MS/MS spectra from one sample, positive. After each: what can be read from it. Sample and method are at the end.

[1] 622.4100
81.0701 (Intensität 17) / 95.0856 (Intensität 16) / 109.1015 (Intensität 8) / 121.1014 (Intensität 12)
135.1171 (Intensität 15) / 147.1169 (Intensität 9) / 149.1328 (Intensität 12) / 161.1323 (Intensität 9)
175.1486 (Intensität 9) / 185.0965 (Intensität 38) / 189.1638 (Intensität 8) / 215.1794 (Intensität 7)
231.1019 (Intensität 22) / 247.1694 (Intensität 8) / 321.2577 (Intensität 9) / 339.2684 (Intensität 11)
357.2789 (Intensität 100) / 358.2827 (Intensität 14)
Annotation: Likely formula C38H52O6 ([M+NH4]+, ion C38H56NO6+). Likely class: Steroids and steroid derivatives. Estimated probability 0.91. Retention time: 6.8 min.
Chance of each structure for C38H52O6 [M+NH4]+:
  0.09 COc1ccc2cc(C(C)C(=O)OC3CCC4(C)C(C3)CC(O)C3C4CCC4(C)C(C(C)CCC(=O)O)CCC34)ccc2c1 (in silico)
  0.03 COc1ccc2cc(C(C)C(=O)OC3CCC4(C)C(CCC5C4CC(O)C4(C)C(C(C)CCC(=O)O)CCC54)C3)ccc2c1 (in silico)
  0.88 none of these
Assigned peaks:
  357.2789 = C24H37O2+
  339.2684 = C24H35O+
  321.2577 = C24H33+
  247.1694 = C16H23O2+
  231.1019 = C14H15O3+
  215.1794 = C16H23+
  189.1638 = C14H21+
  185.0965 = C13H13O+
  175.1486 = C13H19+
  161.1323 = C12H17+
  149.1328 = C11H17+
  147.1169 = C11H15+
  135.1171 = C10H15+
  121.1014 = C9H13+
  109.1015 = C8H13+
  95.0856 = C7H11+
  81.0701 = C6H9+

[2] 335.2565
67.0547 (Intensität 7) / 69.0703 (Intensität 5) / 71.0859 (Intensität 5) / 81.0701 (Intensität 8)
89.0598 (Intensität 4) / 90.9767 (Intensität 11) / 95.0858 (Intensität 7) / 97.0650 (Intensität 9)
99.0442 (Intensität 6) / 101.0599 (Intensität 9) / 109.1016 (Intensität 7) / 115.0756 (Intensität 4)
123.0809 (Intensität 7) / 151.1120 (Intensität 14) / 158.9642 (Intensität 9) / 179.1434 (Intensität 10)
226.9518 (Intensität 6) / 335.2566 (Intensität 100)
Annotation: The ion is C19H36NaO3+. This ion alone may not settle the call. Estimated probability 0.92. Retention time: 7.0 min.
Assigned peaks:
  335.2566 = precursor
  179.1434 = C12H19O+
  151.1120 = C10H15O+
  123.0809 = C8H11O+
  115.0756 = C6H11O2+
  109.1016 = C8H13+
  101.0599 = C5H9O2+
  99.0442 = C5H7O2+
  97.0650 = C6H9O+
  95.0858 = C7H11+
  81.0701 = C6H9+
  71.0859 = C5H11+
  69.0703 = C5H9+
  67.0547 = C5H7+

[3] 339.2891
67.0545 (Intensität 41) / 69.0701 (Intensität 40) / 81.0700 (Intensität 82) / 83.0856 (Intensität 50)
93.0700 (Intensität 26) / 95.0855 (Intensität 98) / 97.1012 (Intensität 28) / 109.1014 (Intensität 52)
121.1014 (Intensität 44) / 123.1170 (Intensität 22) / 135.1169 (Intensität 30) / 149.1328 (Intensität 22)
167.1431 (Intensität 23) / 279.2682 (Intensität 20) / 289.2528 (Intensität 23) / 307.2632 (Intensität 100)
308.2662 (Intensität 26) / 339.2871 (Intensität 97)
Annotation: Unassigned. Retention time: 7.1 min.

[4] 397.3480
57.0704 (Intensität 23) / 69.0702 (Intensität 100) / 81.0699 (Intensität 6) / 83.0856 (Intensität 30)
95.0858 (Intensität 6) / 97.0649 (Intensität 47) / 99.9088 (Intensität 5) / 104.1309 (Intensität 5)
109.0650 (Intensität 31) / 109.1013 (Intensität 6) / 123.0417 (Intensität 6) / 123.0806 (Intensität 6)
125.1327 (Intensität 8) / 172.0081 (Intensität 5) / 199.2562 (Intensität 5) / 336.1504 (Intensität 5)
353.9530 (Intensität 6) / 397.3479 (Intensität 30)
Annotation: Likely formula C28H44O ([M+H]+, ion C28H45O+). Likely class: Steroids and steroid derivatives. Estimated probability 0.95. Retention time: 7.2 min.
Chance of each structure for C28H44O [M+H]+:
  0.31 CC(C)C(C)C=CC(C)C1CCC2C3CCC4=CC(=O)CCC4(C)C3CCC12C
  0.07 CCC(C=CCC1CCC2C3CCC4=CC(=O)CCC4(C)C3CCC12C)C(C)C
  0.05 CC(C)CC=CC(C)C1CCC2(C)C3CCC4=CC(=O)CCC4(C)C3CCC12C
  0.05 C=C1CCC(=O)CC1=CCC1CCCC2(C)C(C(C)C=CC(C)C(C)C)CCC12 (in silico)
  0.52 none of these
Assigned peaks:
  397.3479 = precursor
  125.1327 = C9H17+
  123.0806 = C8H11O+
  109.1013 = C8H13+
  109.0650 = C7H9O+
  97.0649 = C6H9O+
  95.0858 = C7H11+
  83.0856 = C6H11+
  81.0699 = C6H9+
  69.0702 = C5H9+
  57.0704 = C4H9+

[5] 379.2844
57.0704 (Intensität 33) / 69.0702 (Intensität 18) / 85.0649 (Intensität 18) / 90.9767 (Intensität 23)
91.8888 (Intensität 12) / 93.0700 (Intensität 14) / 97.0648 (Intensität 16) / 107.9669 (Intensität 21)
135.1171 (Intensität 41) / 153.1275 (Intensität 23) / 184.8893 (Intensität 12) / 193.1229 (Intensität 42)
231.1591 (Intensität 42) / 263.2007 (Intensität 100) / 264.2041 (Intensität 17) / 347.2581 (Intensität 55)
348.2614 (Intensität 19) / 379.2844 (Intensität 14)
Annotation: Likely formula C23H38O4 ([M+H]+, ion C23H39O4+). Estimated probability 0.91. Retention time: 7.2 min.
Assigned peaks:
  379.2844 = precursor
  347.2581 = C22H35O3+ (CH4O lost)
  263.2007 = C17H27O2+
  231.1591 = C12H23O4+
  193.1229 = C12H17O2+
  153.1275 = C10H17O+
  135.1171 = C10H15+
  97.0648 = C6H9O+
  93.0700 = C7H9+
  85.0649 = C5H9O+
  69.0702 = C5H9+
  57.0704 = C4H9+

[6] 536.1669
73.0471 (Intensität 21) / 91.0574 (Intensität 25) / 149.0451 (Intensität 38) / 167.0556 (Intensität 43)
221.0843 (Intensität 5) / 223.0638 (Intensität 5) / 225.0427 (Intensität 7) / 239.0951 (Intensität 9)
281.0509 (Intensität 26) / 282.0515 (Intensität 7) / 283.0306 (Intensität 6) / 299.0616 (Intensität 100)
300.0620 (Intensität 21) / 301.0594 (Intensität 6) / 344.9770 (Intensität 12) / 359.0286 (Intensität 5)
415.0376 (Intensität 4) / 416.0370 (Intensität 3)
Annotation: No confident match or formula. Retention time: 7.3 min.

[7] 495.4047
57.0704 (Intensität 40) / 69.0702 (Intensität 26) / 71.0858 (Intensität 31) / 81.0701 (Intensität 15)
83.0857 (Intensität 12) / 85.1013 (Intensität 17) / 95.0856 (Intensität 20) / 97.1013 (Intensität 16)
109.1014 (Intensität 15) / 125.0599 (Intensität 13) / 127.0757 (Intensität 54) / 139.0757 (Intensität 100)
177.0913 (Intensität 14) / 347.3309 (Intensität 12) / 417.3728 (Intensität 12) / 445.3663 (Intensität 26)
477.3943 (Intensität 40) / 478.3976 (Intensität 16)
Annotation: The ion is C30H55O5+. Estimated probability 0.99. Retention time: 7.5 min.
Assigned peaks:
  477.3943 = C30H53O4+ (H2O lost)
  417.3728 = C28H49O2+ (C2H6O3 lost)
  347.3309 = C24H43O+
  177.0913 = C11H13O2+
  139.0757 = C8H11O2+
  127.0757 = C7H11O2+
  125.0599 = C7H9O2+
  109.1014 = C8H13+
  97.1013 = C7H13+
  95.0856 = C7H11+
  85.1013 = C6H13+
  83.0857 = C6H11+
  81.0701 = C6H9+
  71.0858 = C5H11+
  69.0702 = C5H9+
  57.0704 = C4H9+

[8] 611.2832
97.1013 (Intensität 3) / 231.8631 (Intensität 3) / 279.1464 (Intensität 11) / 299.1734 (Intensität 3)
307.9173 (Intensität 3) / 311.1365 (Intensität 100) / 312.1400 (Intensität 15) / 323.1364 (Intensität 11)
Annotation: No confident match or formula. Retention time: 7.5 min.

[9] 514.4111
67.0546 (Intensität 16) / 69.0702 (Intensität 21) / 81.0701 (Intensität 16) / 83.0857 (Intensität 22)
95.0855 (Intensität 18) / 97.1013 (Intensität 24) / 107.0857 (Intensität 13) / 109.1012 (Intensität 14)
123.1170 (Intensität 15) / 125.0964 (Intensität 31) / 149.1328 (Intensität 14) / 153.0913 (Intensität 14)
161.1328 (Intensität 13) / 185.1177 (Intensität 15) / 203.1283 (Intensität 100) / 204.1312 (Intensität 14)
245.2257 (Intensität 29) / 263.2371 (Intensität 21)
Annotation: Likely formula C29H52O6 ([M+NH4]+, ion C29H56NO6+). Likely class: Fatty Acyls. Estimated probability 0.96. Retention time: 7.6 min.
Assigned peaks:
  263.2371 = C18H31O+
  203.1283 = C10H19O4+
  185.1177 = C10H17O3+
  161.1328 = C12H17+
  153.0913 = C9H13O2+
  149.1328 = C11H17+
  125.0964 = C8H13O+
  123.1170 = C9H15+
  109.1012 = C8H13+
  107.0857 = C8H11+
  97.1013 = C7H13+
  95.0855 = C7H11+
  83.0857 = C6H11+
  81.0701 = C6H9+
  69.0702 = C5H9+
  67.0546 = C5H7+

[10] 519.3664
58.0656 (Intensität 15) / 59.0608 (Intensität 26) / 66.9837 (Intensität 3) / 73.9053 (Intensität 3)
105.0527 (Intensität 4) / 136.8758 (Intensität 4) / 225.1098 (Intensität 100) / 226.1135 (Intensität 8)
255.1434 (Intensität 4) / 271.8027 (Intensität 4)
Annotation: Likely formula C29H52O6 ([M+Na]+, ion C29H52NaO6+). Likely class: Fatty Acyls. This ion alone may not settle the call. Estimated probability 0.92. Retention time: 7.6 min.
Assigned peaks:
  225.1098 = C10H18NaO4+

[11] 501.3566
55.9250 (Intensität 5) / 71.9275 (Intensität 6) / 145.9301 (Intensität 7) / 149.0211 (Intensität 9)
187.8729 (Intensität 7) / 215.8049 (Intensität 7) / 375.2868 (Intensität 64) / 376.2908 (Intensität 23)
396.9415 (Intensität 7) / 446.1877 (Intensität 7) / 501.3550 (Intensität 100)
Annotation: Not annotated. Retention time: 7.6 min.

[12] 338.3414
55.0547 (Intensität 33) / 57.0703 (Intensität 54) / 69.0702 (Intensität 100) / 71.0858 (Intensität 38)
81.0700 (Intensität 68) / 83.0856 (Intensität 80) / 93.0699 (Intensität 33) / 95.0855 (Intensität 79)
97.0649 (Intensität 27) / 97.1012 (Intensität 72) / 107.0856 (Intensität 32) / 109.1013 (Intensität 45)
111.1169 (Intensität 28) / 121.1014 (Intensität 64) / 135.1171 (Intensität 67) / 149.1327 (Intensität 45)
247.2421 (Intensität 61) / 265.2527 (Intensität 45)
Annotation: The ion is C22H44NO+. Likely class: Fatty Acyls. Estimated probability 1.00. Retention time: 7.6 min.
Assigned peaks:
  265.2527 = C18H33O+ (C4H11N lost)
  149.1327 = C11H17+
  135.1171 = C10H15+
  121.1014 = C9H13+
  111.1169 = C8H15+
  109.1013 = C8H13+
  107.0856 = C8H11+
  97.1012 = C7H13+
  97.0649 = C6H9O+
  95.0855 = C7H11+
  93.0699 = C7H9+
  83.0856 = C6H11+
  81.0700 = C6H9+
  71.0858 = C5H11+
  69.0702 = C5H9+
  57.0703 = C4H9+
  55.0547 = C4H7+

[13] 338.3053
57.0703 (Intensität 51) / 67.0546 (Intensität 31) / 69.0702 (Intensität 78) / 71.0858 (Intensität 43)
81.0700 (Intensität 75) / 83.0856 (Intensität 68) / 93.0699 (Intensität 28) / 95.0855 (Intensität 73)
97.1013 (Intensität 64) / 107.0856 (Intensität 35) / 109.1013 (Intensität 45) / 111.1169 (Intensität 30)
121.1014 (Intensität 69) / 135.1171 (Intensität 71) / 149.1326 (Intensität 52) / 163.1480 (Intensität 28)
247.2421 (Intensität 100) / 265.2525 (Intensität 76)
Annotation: The ion is C21H40NO2+. Estimated probability 0.92. Retention time: 7.7 min.
Assigned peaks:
  265.2525 = C18H33O+ (C3H7NO lost)
  247.2421 = C18H31+ (C3H9NO2 lost)
  163.1480 = C12H19+
  149.1326 = C11H17+
  135.1171 = C10H15+
  121.1014 = C9H13+
  111.1169 = C8H15+
  109.1013 = C8H13+
  107.0856 = C8H11+
  97.1013 = C7H13+
  95.0855 = C7H11+
  93.0699 = C7H9+
  83.0856 = C6H11+
  81.0700 = C6H9+
  71.0858 = C5H11+
  69.0702 = C5H9+
  67.0546 = C5H7+
  57.0703 = C4H9+

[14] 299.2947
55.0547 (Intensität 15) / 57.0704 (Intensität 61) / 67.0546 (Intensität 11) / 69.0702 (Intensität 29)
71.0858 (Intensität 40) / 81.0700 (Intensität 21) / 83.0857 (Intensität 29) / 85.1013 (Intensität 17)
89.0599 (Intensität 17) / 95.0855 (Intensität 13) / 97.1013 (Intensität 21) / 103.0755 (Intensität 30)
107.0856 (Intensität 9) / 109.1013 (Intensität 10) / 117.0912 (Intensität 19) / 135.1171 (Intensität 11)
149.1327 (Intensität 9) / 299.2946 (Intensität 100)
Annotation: Likely formula C19H38O2 ([M+H]+, ion C19H39O2+). Likely class: Fatty Acyls. Estimated probability 0.95. Retention time: 8.0 min.
Assigned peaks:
  299.2946 = precursor
  149.1327 = C11H17+
  135.1171 = C10H15+
  117.0912 = C6H13O2+
  109.1013 = C8H13+
  107.0856 = C8H11+
  103.0755 = C5H11O2+
  97.1013 = C7H13+
  95.0855 = C7H11+
  85.1013 = C6H13+
  83.0857 = C6H11+
  81.0700 = C6H9+
  71.0858 = C5H11+
  69.0702 = C5H9+
  67.0546 = C5H7+
  57.0704 = C4H9+
  55.0547 = C4H7+

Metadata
Organism or sample type: Homo sapiens
Instrument: Q Exactive
Study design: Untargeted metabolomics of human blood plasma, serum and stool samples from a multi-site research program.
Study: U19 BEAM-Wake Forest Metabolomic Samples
Tags: Serum, Plasma, Fecal
Repository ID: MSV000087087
